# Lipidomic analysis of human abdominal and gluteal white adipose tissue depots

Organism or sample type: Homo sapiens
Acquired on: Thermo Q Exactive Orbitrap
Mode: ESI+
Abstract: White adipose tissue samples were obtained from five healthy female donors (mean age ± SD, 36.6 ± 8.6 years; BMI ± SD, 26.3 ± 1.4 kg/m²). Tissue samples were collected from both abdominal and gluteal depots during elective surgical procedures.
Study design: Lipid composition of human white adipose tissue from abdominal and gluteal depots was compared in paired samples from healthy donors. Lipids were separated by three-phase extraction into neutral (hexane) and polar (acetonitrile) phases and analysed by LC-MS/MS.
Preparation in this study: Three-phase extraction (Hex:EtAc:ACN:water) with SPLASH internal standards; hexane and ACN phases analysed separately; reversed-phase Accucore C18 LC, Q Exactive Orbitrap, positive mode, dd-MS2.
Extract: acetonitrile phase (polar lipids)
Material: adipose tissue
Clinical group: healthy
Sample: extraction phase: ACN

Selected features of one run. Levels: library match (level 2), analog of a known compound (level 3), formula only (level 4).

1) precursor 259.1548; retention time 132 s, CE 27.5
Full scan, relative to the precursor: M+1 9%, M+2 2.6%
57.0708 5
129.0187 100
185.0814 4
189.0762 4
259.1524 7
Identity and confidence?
Likely formula C13H22O5 ([M+H]+, ion C13H23O5+).
Assigned peaks: m/z 57.0708 C4H9+; m/z 129.0187 C5H5O4+ (C8H18O lost); m/z 185.0814 C9H13O4+ (C4H10O lost); m/z 259.1524 C13H23O5+ precursor
Candidates for C13H22O5 [M+H]+, with the chance of each: 9% bis(2-methylpropyl) 3-oxopentanedioate, CC(C)COC(=O)CC(=O)CC(=O)OCC(C)C; 8% dibutyl 3-oxopentanedioate, CCCCOC(=O)CC(=O)CC(=O)OCCCC; 6% dibutyl 2-acetylpropanedioate, CCCCOC(=O)C(C(C)=O)C(=O)OCCCC; 5% bis(2-methylpropyl) 2-acetylpropanedioate, CC(=O)C(C(=O)OCC(C)C)C(=O)OCC(C)C; 72% none of these

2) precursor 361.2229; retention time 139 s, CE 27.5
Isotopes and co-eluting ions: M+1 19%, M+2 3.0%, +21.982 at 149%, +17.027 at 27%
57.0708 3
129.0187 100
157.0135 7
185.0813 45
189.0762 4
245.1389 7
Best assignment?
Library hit: Tributyl citrate; C18H32O7; [M+H]+; CCCCOC(=O)CC(O)(CC(=O)OCCCC)C(=O)OCCCC.
Assigned peaks: m/z 57.0708 C4H9+ from *CCCC; m/z 129.0187 C5H5O4+; m/z 157.0135 C6H5O5+; m/z 185.0813 C9H13O4+ (C9H20O3 lost)

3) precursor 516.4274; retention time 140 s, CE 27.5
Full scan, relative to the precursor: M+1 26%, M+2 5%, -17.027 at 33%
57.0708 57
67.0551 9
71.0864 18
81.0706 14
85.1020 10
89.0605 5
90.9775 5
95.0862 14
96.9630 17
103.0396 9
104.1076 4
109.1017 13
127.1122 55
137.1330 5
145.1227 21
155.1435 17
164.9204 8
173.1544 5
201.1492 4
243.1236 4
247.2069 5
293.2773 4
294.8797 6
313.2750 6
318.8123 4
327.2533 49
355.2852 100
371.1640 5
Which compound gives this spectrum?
Likely formula C29H54O6 ([M+NH4]+, ion C29H58NO6+).
Assigned peaks: m/z 57.0708 C4H9+; m/z 67.0551 C5H7+; m/z 71.0864 C5H11+; m/z 81.0706 C6H9+; m/z 85.1020 C6H13+; m/z 95.0862 C7H11+; m/z 103.0396 C4H7O3+; m/z 109.1017 C8H13+; m/z 127.1122 C8H15O+; m/z 137.1330 C10H17+; m/z 145.1227 C8H17O2+; m/z 155.1435 C10H19O+; m/z 173.1544 C10H21O2+; m/z 201.1492 C11H21O3+; m/z 243.1236 C12H19O5+; m/z 247.2069 C17H27O+; m/z 313.2750 C19H37O3+; m/z 327.2533 C19H35O4+ (C10H23NO2 lost); m/z 355.2852 C21H39O4+ (C8H19NO2 lost)

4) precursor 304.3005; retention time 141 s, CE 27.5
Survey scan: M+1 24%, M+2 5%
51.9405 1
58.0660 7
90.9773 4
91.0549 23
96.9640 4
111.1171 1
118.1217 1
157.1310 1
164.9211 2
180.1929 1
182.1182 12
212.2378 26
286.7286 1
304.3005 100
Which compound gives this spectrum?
Benzododecinium, CCCCCCCCCCCC[N+](C)(C)Cc1ccccc1 or a close isomer (C21H38N, [M]+).
Assigned peaks: m/z 58.0660 C3H8N+; m/z 91.0549 C7H7+; m/z 212.2378 C14H30N+ (C7H8 lost); m/z 304.3005 C21H38N+ precursor
Candidates for C21H38N [M]+, with the chance of each: 98% Benzododecinium, CCCCCCCCCCCC[N+](C)(C)Cc1ccccc1; 2% none of these

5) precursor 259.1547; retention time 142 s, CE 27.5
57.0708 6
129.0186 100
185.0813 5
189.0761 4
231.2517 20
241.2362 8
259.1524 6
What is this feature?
Likely formula C13H22O5 ([M+H]+, ion C13H23O5+). Likely class: Keto acids and derivatives.
Assigned peaks: m/z 57.0708 C4H9+; m/z 129.0186 C5H5O4+ (C8H18O lost); m/z 185.0813 C9H13O4+ (C4H10O lost); m/z 259.1524 C13H23O5+ precursor
Candidates for C13H22O5 [M+H]+, with the chance of each: 6% bis(2-methylpropyl) 3-oxopentanedioate, CC(C)COC(=O)CC(=O)CC(=O)OCC(C)C; 5% dibutyl 2-acetylpropanedioate, CCCCOC(=O)C(C(C)=O)C(=O)OCCCC; 3% dibutyl 3-oxopentanedioate, CCCCOC(=O)CC(=O)CC(=O)OCCCC; 86% none of these

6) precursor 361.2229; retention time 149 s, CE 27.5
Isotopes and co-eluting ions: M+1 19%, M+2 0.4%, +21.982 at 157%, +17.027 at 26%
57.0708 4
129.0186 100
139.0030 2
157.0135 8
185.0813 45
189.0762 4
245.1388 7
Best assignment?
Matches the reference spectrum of Tributyl citrate. Formula C18H32O7, ion [M+H]+, structure CCCCOC(=O)CC(O)(CC(=O)OCCCC)C(=O)OCCCC.
Assigned peaks: m/z 57.0708 C4H9+ from *CCCC; m/z 129.0186 C5H5O4+; m/z 157.0135 C6H5O5+; m/z 185.0813 C9H13O4+ (C9H20O3 lost)

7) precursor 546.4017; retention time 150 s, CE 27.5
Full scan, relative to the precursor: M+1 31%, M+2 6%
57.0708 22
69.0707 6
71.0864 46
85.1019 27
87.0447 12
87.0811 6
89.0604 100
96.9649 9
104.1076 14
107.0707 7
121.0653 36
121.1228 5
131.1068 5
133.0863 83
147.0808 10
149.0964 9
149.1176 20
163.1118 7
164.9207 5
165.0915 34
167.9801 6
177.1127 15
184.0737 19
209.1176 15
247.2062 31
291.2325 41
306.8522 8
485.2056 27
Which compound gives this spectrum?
Likely formula C29H52O8 ([M+NH4]+, ion C29H56NO8+).
Assigned peaks: m/z 57.0708 C4H9+; m/z 69.0707 C5H9+; m/z 71.0864 C5H11+; m/z 85.1019 C6H13+; m/z 87.0447 C4H7O2+; m/z 87.0811 C5H11O+; m/z 107.0707 C4H11O3+; m/z 121.0653 C8H9O+; m/z 131.1068 C7H15O2+; m/z 147.0808 C10H11O+; m/z 149.0964 C10H13O+; m/z 149.1176 C7H17O3+; m/z 163.1118 C11H15O+; m/z 165.0915 C10H13O2+; m/z 184.0737 C9H12O4+•; m/z 209.1176 C12H17O3+; m/z 247.2062 C17H27O+; m/z 291.2325 C19H31O2+
Candidates for C29H52O8 [M+NH4]+, with the chance of each: 49% CCCCCCCCCc1ccc(OCCOCCOCCOCCOCCOCCOCCO)cc1; 6% CCCCCCC(C)(C)c1ccc(OCCOCCOCCOCCOCCOCCOCCO)cc1; 5% CCC(C)CCC(CC)c1ccc(OCCOCCOCCOCCOCCOCCOCCO)cc1; 3% CC(C)CCCCCCc1ccc(OCCOCCOCCOCCOCCOCCOCCO)cc1; 37% none of these

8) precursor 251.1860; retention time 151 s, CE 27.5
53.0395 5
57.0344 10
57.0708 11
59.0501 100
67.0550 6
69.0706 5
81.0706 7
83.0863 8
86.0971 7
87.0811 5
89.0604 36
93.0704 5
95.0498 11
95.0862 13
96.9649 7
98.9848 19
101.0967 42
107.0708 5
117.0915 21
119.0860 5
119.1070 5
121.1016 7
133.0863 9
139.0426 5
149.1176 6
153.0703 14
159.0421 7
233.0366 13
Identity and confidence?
Likely formula C12H26O5 ([M+H]+, ion C12H27O5+).
Assigned peaks: m/z 53.0395 C4H5+ (C8H22O5 lost); m/z 57.0344 C3H5O+ (C9H22O4 lost); m/z 57.0708 C4H9+ (C8H18O5 lost); m/z 59.0501 C3H7O+ (C9H20O4 lost); m/z 67.0550 C5H7+ (C7H20O5 lost); m/z 69.0706 C5H9+ (C7H18O5 lost); m/z 81.0706 C6H9+ (C6H18O5 lost); m/z 83.0863 C6H11+ (C6H16O5 lost); m/z 87.0811 C5H11O+ (C7H16O4 lost); m/z 89.0604 C4H9O2+ (C8H18O3 lost); m/z 93.0704 C7H9+ (C5H18O5 lost); m/z 95.0498 C6H7O+ (C6H20O4 lost); m/z 95.0862 C7H11+ (C5H16O5 lost); m/z 101.0967 C6H13O+ (C6H14O4 lost); m/z 107.0708 C4H11O3+ (C8H16O2 lost); m/z 117.0915 C6H13O2+ (C6H14O3 lost); m/z 119.0860 C9H11+ (C3H16O5 lost); m/z 119.1070 C6H15O2+ (C6H12O3 lost); m/z 121.1016 C9H13+ (C3H14O5 lost); m/z 133.0863 C6H13O3+ (C6H14O2 lost); m/z 149.1176 C7H17O3+ (C5H10O2 lost)

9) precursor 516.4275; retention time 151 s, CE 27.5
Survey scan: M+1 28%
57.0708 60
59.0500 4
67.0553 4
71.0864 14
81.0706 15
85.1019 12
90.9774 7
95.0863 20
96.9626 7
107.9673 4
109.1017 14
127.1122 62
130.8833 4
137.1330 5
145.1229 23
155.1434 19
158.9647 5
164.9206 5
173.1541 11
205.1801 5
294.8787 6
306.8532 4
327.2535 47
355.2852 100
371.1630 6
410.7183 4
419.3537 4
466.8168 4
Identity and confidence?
Likely formula C29H54O6 ([M+NH4]+, ion C29H58NO6+). Likely class: Glycerolipids.
Assigned peaks: m/z 57.0708 C4H9+; m/z 71.0864 C5H11+; m/z 81.0706 C6H9+; m/z 85.1019 C6H13+; m/z 95.0863 C7H11+; m/z 109.1017 C8H13+; m/z 127.1122 C8H15O+; m/z 137.1330 C10H17+; m/z 145.1229 C8H17O2+; m/z 155.1434 C10H19O+; m/z 173.1541 C10H21O2+; m/z 205.1801 C11H25O3+; m/z 327.2535 C19H35O4+ (C10H23NO2 lost); m/z 355.2852 C21H39O4+ (C8H19NO2 lost)

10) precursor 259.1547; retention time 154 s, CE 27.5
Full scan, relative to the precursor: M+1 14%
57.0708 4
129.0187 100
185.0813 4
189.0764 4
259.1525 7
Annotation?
Likely formula C13H22O5 ([M+H]+, ion C13H23O5+).
Assigned peaks: m/z 129.0187 C5H5O4+ (C8H18O lost); m/z 185.0813 C9H13O4+ (C4H10O lost); m/z 259.1525 C13H23O5+ precursor
Candidates for C13H22O5 [M+H]+, with the chance of each: 9% bis(2-methylpropyl) 3-oxopentanedioate, CC(C)COC(=O)CC(=O)CC(=O)OCC(C)C; 8% dibutyl 3-oxopentanedioate, CCCCOC(=O)CC(=O)CC(=O)OCCCC; 6% dibutyl 2-acetylpropanedioate, CCCCOC(=O)C(C(C)=O)C(=O)OCCCC; 5% bis(2-methylpropyl) 2-acetylpropanedioate, CC(=O)C(C(=O)OCC(C)C)C(=O)OCC(C)C; 72% none of these

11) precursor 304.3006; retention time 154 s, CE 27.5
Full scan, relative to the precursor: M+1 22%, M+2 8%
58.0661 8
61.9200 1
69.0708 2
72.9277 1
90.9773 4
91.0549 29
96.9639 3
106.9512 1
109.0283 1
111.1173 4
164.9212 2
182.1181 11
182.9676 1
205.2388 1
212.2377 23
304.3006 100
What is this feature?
Benzododecinium, CCCCCCCCCCCC[N+](C)(C)Cc1ccccc1 or a close isomer (C21H38N, [M]+).
Assigned peaks: m/z 58.0661 C3H8N+; m/z 69.0708 C5H9+; m/z 91.0549 C7H7+; m/z 111.1173 C8H15+ (C13H23N lost); m/z 212.2377 C14H30N+ (C7H8 lost); m/z 304.3006 C21H38N+ precursor
Candidates for C21H38N [M]+, with the chance of each: 98% Benzododecinium, CCCCCCCCCCCC[N+](C)(C)Cc1ccccc1; 2% none of these

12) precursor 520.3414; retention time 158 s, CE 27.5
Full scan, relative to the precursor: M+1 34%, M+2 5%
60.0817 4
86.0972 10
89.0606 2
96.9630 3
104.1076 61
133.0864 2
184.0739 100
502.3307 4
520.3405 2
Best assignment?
Level 3: LPC 18:2 | C26H50NO7P | [M+H]+.
Assigned peaks: m/z 60.0817 C3H10N+; m/z 86.0972 C5H12N+; m/z 104.1076 C5H14NO+; m/z 184.0739 C5H15NO4P+; m/z 520.3405 C26H51NO7P+ precursor

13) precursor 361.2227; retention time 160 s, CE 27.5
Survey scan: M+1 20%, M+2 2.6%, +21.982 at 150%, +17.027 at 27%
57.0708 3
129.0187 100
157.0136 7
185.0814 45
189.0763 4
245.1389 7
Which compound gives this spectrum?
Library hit: Tributyl citrate; C18H32O7; [M+H]+; CCCCOC(=O)CC(O)(CC(=O)OCCCC)C(=O)OCCCC.
Assigned peaks: m/z 57.0708 C4H9+ from *CCCC; m/z 129.0187 C5H5O4+; m/z 157.0136 C6H5O5+; m/z 185.0814 C9H13O4+ (C9H20O3 lost)

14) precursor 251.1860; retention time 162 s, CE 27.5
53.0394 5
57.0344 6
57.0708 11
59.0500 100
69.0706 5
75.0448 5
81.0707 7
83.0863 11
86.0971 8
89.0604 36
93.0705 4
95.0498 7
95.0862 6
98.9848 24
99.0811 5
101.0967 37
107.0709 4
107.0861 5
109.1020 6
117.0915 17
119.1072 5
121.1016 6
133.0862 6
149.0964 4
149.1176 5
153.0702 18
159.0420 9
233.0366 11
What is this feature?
Likely formula C12H26O5 ([M+H]+, ion C12H27O5+).
Assigned peaks: m/z 53.0394 C4H5+ (C8H22O5 lost); m/z 57.0344 C3H5O+ (C9H22O4 lost); m/z 57.0708 C4H9+ (C8H18O5 lost); m/z 59.0500 C3H7O+ (C9H20O4 lost); m/z 69.0706 C5H9+ (C7H18O5 lost); m/z 75.0448 C3H7O2+ (C9H20O3 lost); m/z 81.0707 C6H9+ (C6H18O5 lost); m/z 83.0863 C6H11+ (C6H16O5 lost); m/z 89.0604 C4H9O2+ (C8H18O3 lost); m/z 93.0705 C7H9+ (C5H18O5 lost); m/z 95.0498 C6H7O+ (C6H20O4 lost); m/z 95.0862 C7H11+ (C5H16O5 lost); m/z 99.0811 C6H11O+ (C6H16O4 lost); m/z 101.0967 C6H13O+ (C6H14O4 lost); m/z 107.0709 C4H11O3+ (C8H16O2 lost); m/z 107.0861 C8H11+ (C4H16O5 lost); m/z 109.1020 C8H13+ (C4H14O5 lost); m/z 117.0915 C6H13O2+ (C6H14O3 lost); m/z 119.1072 C6H15O2+ (C6H12O3 lost); m/z 121.1016 C9H13+ (C3H14O5 lost); m/z 133.0862 C6H13O3+ (C6H14O2 lost); m/z 149.0964 C10H13O+ (C2H14O4 lost); m/z 149.1176 C7H17O3+ (C5H10O2 lost)

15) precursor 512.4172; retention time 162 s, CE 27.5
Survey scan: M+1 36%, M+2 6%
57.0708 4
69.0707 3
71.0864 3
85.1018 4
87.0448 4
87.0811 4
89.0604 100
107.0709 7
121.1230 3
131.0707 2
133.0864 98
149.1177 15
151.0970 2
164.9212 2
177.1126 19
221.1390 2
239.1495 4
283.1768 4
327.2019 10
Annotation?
Likely formula C26H54O8 ([M+NH4]+, ion C26H58NO8+).
Assigned peaks: m/z 89.0604 C4H9O2+; m/z 107.0709 C4H11O3+; m/z 133.0864 C6H13O3+; m/z 149.1177 C7H17O3+; m/z 177.1126 C8H17O4+; m/z 327.2019 C14H31O8+ (C12H27N lost)
Candidates for C26H54O8 [M+NH4]+, with the chance of each: 17% Dodecylheptaglycol, CCCCCCCCCCCCOCCOCCOCCOCCOCCOCCOCCO; 4% CCCCCCCCCCC(C)OCCOCCOCCOCCOCCOCCOCCO (in silico); 79% none of these

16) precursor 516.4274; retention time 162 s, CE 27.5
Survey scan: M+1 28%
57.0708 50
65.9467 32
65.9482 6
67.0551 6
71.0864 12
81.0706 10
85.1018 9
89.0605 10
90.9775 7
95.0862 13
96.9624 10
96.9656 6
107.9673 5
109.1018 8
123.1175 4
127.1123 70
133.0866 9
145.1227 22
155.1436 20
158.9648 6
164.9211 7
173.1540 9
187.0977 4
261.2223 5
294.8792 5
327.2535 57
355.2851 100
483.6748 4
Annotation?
Likely formula C29H54O6 ([M+NH4]+, ion C29H58NO6+).
Assigned peaks: m/z 57.0708 C4H9+; m/z 67.0551 C5H7+; m/z 71.0864 C5H11+; m/z 81.0706 C6H9+; m/z 85.1018 C6H13+; m/z 95.0862 C7H11+; m/z 109.1018 C8H13+; m/z 123.1175 C9H15+; m/z 127.1123 C8H15O+; m/z 145.1227 C8H17O2+; m/z 155.1436 C10H19O+; m/z 173.1540 C10H21O2+; m/z 261.2223 C18H29O+; m/z 327.2535 C19H35O4+ (C10H23NO2 lost); m/z 355.2851 C21H39O4+ (C8H19NO2 lost)

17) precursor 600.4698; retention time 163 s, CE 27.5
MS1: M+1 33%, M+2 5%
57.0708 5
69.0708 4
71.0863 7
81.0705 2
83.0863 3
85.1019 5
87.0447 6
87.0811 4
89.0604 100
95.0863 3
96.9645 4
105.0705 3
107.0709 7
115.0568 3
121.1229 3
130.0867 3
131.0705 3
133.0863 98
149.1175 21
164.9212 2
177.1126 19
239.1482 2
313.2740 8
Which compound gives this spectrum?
Level 3: C30H62O10 | [M+NH4]+ | Polidocanol or isomer | CCCCCCCCCCCCOCCOCCOCCOCCOCCOCCOCCOCCOCCO Chain, branch and double-bond positions are not determined.
Assigned peaks: m/z 57.0708 C4H9+; m/z 71.0863 C5H11+; m/z 85.1019 C6H13+; m/z 89.0604 C4H9O2+; m/z 133.0863 C6H13O3+; m/z 177.1126 C8H17O4+

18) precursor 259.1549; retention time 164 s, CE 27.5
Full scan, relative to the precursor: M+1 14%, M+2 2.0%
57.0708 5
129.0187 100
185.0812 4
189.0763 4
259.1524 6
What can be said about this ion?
Likely formula C13H22O5 ([M+H]+, ion C13H23O5+). Likely class: Keto acids and derivatives.
Assigned peaks: m/z 57.0708 C4H9+; m/z 129.0187 C5H5O4+ (C8H18O lost); m/z 185.0812 C9H13O4+ (C4H10O lost); m/z 259.1524 C13H23O5+ precursor
Candidates for C13H22O5 [M+H]+, with the chance of each: 9% bis(2-methylpropyl) 3-oxopentanedioate, CC(C)COC(=O)CC(=O)CC(=O)OCC(C)C; 8% dibutyl 3-oxopentanedioate, CCCCOC(=O)CC(=O)CC(=O)OCCCC; 6% dibutyl 2-acetylpropanedioate, CCCCOC(=O)C(C(C)=O)C(=O)OCCCC; 5% bis(2-methylpropyl) 2-acetylpropanedioate, CC(=O)C(C(=O)OCC(C)C)C(=O)OCC(C)C; 72% none of these

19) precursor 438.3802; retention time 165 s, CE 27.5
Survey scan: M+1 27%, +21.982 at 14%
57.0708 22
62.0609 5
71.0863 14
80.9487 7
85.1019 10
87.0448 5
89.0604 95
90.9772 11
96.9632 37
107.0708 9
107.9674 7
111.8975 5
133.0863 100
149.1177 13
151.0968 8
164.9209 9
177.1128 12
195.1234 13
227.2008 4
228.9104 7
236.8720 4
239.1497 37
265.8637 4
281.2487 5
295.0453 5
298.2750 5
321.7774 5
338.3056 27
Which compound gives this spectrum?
Ion formula C23H52NO6+; adduct and structure open. Likely class: Organooxygen compounds.
Assigned peaks: m/z 57.0708 C4H9+; m/z 71.0863 C5H11+; m/z 85.1019 C6H13+; m/z 87.0448 C4H7O2+; m/z 107.0708 C4H11O3+; m/z 149.1177 C7H17O3+; m/z 151.0968 C6H15O4+; m/z 195.1234 C8H19O5+; m/z 227.2008 C14H27O2+; m/z 239.1497 C10H23O6+ (C13H29N lost); m/z 338.3056 C21H40NO2+ (C2H12O4 lost)

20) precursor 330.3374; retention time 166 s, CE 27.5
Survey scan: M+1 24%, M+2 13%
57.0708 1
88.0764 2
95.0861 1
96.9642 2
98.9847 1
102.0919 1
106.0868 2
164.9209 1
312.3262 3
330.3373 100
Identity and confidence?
Ion formula C20H44NO2+; adduct and structure open.
Assigned peaks: m/z 57.0708 C4H9+; m/z 95.0861 C7H11+; m/z 312.3262 C20H42NO+ (H2O lost); m/z 330.3373 C20H44NO2+ precursor
